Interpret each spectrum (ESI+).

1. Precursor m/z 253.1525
{"mass": [60.0449, 120.0811, 140.0347, 140.0686, 154.0841, 166.0865, 167.0898, 207.1132, 237.1233, 253.1526], "y": [29, 37, 4, 16, 15, 46, 6, 12, 6, 100], "ion": ["C2H6NO+", "C8H10N+", "", "C5H11NNaO2+", "C6H13NNaO2+ (C5H9NO lost)", "C9H12NO2+ (C2H10NNaO lost)", "", "", "", "C11H22N2NaO3+ precursor"]}
Call: Likely formula C11H22N2O3 ([M+Na]+, ion C11H22N2NaO3+). Class: Carboxylic acids and derivatives. It comes off at 0.9 min.
Possible structures for C11H22N2O3 [M+Na]+ (probability): ValylIsoleucine, CCC(C)C(NC(=O)C(N)C(C)C)C(=O)O (0.05); Valylleucine, CC(C)CC(NC(=O)C(N)C(C)C)C(=O)O (0.04); H-Ile-Val-OH, CCC(C)C(N)C(=O)NC(C(=O)O)C(C)C (0.03); Leucylvaline, CC(C)CC(N)C(=O)NC(C(=O)O)C(C)C (0.03); other (0.85)

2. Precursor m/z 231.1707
{"mass": [72.0811, 74.0603, 86.0966, 87.0999, 116.0709, 117.0742, 132.1023, 231.1705], "y": [51, 8, 100, 9, 6, 5, 16, 7], "ion": ["C4H10N+", "C3H8NO+", "C5H12N+", "", "C5H10NO2+", "", "C6H14NO2+ (C5H9NO lost)", "C11H23N2O3+ precursor"]}
Call: Ion formula C11H23N2O3+; adduct and structure open. Class: Carboxylic acids and derivatives. It comes off at 1.0 min.

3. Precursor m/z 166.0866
{"mass": [84.9599, 107.0494, 110.0352, 120.0811, 121.0845, 140.0346, 150.0552, 166.0866], "y": [30, 4, 6, 100, 9, 10, 6, 8], "ion": ["", "C7H7O+ (C2H5NO lost)", "", "C8H10N+ (CH2O2 lost)", "", "", "C8H8NO2+ (CH4 lost)", "C9H12NO2+ precursor"]}
Call: Ion formula C9H12NO2+; adduct and structure open. May be an in-source fragment. It comes off at 1.0 min.

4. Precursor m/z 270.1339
{"mass": [58.0656, 70.0655, 72.0811, 74.0604, 84.0810, 102.0915, 116.0708, 163.0755, 252.1232, 270.1338], "y": [7, 5, 5, 21, 10, 37, 10, 15, 11, 100], "ion": ["C3H8N+", "C4H8N+", "C4H10N+", "C3H8NO+", "C5H10N+", "C5H12NO+", "C5H10NO2+", "C10H11O2+", "C13H18NO4+ (H2O lost)", "C13H20NO5+ precursor"]}
Call: Likely formula C13H19NO5 ([M+H]+, ion C13H20NO5+). It comes off at 1.0 min.

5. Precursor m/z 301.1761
{"mass": [70.0655, 72.0811, 86.0966, 116.0709, 142.0866, 159.1129, 185.1652, 199.1811, 241.1547, 301.1759], "y": [13, 14, 82, 37, 100, 20, 11, 24, 10, 34], "ion": ["C4H8N+", "C4H10N+", "C5H12N+", "C5H10NO2+", "C7H12NO2+", "C7H15N2O2+", "C10H21N2O+", "C11H23N2O+", "C12H21N2O3+ (C2H4O2 lost)", "C14H25N2O5+ precursor"]}
Call: Likely formula C14H24N2O5 ([M+H]+, ion C14H25N2O5+). Class: Carboxylic acids and derivatives. It comes off at 1.0 min.

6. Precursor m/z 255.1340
{"mass": [84.0810, 89.0599, 134.0968, 160.0759, 191.1183, 192.0660, 192.1024, 197.1291, 209.1290, 255.1339], "y": [25, 28, 67, 100, 16, 58, 24, 18, 21, 35], "ion": ["C5H10N+", "C4H9O2+", "C9H12N+", "C10H10NO+ (C2H9NO3 lost)", "C11H15N2O+ (CH2O2 + H2O lost)", "C10H10NO3+ (C2H9NO lost)", "C11H14NO2+ (CH5NO2 lost)", "C10H17N2O2+ (C2H2O2 lost)", "C11H17N2O2+ (CH2O2 lost)", "C12H19N2O4+ precursor"]}
Call: Ion formula probably C12H19N2O4+. It comes off at 1.0 min.

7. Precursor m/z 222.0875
{"mass": [120.0811, 121.0845, 134.0604, 135.0638, 166.0866, 176.0710, 177.1026, 204.0771, 205.0806, 222.0874], "y": [97, 4, 100, 9, 57, 12, 22, 35, 4, 83], "ion": ["C8H10N+", "", "C8H8NO+ (C2H4N2O2 lost)", "", "C9H12NO2+ (CN2O lost)", "", "", "C10H10N3O2+ (H2O lost)", "", "C10H12N3O3+ precursor"]}
Call: Ion formula probably C10H12N3O3+. It comes off at 1.0 min.

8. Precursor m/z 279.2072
{"mass": [70.0656, 72.0812, 84.0810, 86.0966, 130.0867, 136.0623, 150.1280, 162.0412, 220.0845, 279.2070], "y": [11, 11, 100, 18, 41, 23, 74, 15, 27, 67], "ion": ["C4H8N+", "C4H10N+", "C5H10N+", "C5H12N+", "C6H12NO2+", "", "C10H16N+", "", "", "C16H27N2O2+ precursor"]}
Call: Ion formula C16H27N2O2+; adduct and structure open. Class: Carboxylic acids and derivatives. It comes off at 1.0 min.

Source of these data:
Organism: Homo sapiens
Instrument: Q Exactive
Preparation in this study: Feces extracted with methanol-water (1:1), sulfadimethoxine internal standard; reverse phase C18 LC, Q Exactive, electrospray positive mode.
Material form: lyophilized
Material: feces
Extract: methanol-water (1:1)
Method: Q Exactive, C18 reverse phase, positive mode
Treatment: omnivore diet
Title: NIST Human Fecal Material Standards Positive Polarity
